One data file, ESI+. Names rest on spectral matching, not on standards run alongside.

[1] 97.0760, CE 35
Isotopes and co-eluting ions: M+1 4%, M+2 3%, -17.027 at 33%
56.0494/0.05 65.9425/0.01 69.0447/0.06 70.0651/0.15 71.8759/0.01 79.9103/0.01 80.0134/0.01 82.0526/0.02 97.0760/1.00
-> Ion formula C5H9N2+; adduct and structure open. Retention time: 5.7 min.
Fragment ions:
- 97.0760 precursor
- 70.0651 C4H8N+
- 69.0447 C3H5N2+
- 56.0494 C3H6N+

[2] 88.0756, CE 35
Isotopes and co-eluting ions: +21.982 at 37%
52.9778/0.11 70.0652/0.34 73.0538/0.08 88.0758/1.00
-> Ion formula C4H10NO+; adduct and structure open. Possibly formed in the source. Retention time: 5.7 min.
Fragment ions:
- 88.0758 precursor
- 70.0652 C4H8N+

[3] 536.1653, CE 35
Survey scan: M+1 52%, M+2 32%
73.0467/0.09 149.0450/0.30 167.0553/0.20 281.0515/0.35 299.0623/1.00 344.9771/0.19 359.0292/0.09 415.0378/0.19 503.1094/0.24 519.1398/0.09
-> Unassigned. Retention time: 5.7 min.

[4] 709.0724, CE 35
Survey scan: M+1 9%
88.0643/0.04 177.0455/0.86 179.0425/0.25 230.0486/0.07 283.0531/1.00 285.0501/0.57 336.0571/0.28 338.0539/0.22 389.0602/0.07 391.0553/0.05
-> Unknown. Retention time: 5.7 min.

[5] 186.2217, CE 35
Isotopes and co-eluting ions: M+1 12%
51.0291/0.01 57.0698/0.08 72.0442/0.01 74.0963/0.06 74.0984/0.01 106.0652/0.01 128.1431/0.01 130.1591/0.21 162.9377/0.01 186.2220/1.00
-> Ion formula C12H28N+; adduct and structure open. Retention time: 5.7 min.
Fragment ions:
- 186.2220 precursor
- 130.1591 C8H20N+
- 128.1431 C8H18N+
- 74.0963 C4H12N+
- 57.0698 C4H9+

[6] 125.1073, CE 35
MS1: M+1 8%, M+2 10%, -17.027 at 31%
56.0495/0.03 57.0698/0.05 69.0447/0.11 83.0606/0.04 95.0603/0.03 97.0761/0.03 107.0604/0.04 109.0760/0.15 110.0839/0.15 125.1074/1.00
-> Ion formula C7H13N2+; adduct and structure open. Retention time: 5.7 min.
Fragment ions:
- 125.1074 precursor
- 109.0760 C6H9N2+
- 97.0761 C5H9N2+
- 95.0603 C5H7N2+
- 83.0606 C4H7N2+
- 69.0447 C3H5N2+
- 57.0698 C4H9+
- 56.0495 C3H6N+

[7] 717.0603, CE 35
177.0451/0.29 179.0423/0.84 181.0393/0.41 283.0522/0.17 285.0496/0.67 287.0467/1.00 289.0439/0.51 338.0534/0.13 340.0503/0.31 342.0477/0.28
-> Unknown. Retention time: 5.7 min.

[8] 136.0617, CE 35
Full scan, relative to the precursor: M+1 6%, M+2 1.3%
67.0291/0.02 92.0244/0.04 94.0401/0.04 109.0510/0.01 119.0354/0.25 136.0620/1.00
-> C5H5N5, seen as [M+H]+. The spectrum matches Adenine, Nc1ncnc2[nH]cnc12 (MSI level 2). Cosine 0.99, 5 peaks. Retention time: 5.7 min.
Fragment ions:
- 136.0620 precursor
- 119.0354 C5H3N4+
- 109.0510 C4H5N4+
- 94.0401 C4H4N3+
- 92.0244 C4H2N3+
- 67.0291 C3H3N2+

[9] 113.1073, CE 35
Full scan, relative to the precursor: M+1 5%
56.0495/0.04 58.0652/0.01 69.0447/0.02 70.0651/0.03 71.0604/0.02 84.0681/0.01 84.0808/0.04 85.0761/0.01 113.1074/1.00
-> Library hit: 1,4-Diazabicyclo[2.2.2]octane; C6H12N2; [M+H]+; C1CN2CCN1CC2. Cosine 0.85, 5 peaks. Retention time: 5.7 min.
Fragment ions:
- 113.1074 precursor
- 84.0808 C5H10N+
- 70.0651 C4H8N+
- 58.0652 C3H8N+
- 56.0495 C3H6N+

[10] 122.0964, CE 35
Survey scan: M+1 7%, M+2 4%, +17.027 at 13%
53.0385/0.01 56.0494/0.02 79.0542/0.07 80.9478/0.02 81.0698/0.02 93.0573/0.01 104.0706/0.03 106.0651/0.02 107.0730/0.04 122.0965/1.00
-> Ion C8H12N+, likely [M+H]+ of C8H11N; structure open. Class: Pyridines and derivatives. Retention time: 5.7 min.
Fragment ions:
- 122.0965 precursor
- 107.0730 C7H9N+•
- 106.0651 C7H8N+
- 93.0573 C6H7N+•
- 81.0698 C6H9+
- 79.0542 C6H7+
- 56.0494 C3H6N+
- 53.0385 C4H5+
Ranked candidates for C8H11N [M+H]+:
- 2,4,6-Trimethylpyridine, Cc1cc(C)nc(C)c1, p=31%
- 2,3,6-trimethylpyridine, Cc1ccc(C)c(C)n1, p=6%
- other, p=63%

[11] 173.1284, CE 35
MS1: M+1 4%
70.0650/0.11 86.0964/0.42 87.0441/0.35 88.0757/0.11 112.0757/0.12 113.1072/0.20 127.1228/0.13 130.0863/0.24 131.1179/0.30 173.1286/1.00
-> Ion C8H17N2O2+, likely [M+H]+ of C8H16N2O2; structure open. Retention time: 5.7 min.
Fragment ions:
- 173.1286 precursor
- 131.1179 C6H15N2O+
- 130.0863 C6H12NO2+
- 127.1228 C7H15N2+
- 113.1072 C6H13N2+
- 112.0757 C6H10NO+
- 88.0757 C4H10NO+
- 87.0441 C4H7O2+
- 86.0964 C5H12N+
- 70.0650 C4H8N+
Ranked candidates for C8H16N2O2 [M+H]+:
- CC(=O)C(=O)NCCCCCN (in silico), p=13%
- N-(5-formamidopentyl)acetamide, CC(=O)NCCCCCNC=O (in silico), p=5%
- 1-[4-(2-hydroxyethyl)piperazin-1-yl]ethanone, CC(=O)N1CCN(CCO)CC1, p=3%
- other, p=79%

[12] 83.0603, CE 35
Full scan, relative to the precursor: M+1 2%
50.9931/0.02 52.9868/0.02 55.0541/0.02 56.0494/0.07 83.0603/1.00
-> Ion formula C4H7N2+; adduct and structure open. Possibly formed in the source. Retention time: 5.7 min.
Fragment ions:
- 83.0603 precursor
- 56.0494 C3H6N+

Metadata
Organism: Homo sapiens
MS platform: Thermo Orbitrap Fusion Lumos Tribrid
Run details: method: HILIC positive mode; material: pre-infusion CD19 CAR-T cells; clinical group: leukemia; outcome: Long term responders; sample source: CAR-T cells
Study: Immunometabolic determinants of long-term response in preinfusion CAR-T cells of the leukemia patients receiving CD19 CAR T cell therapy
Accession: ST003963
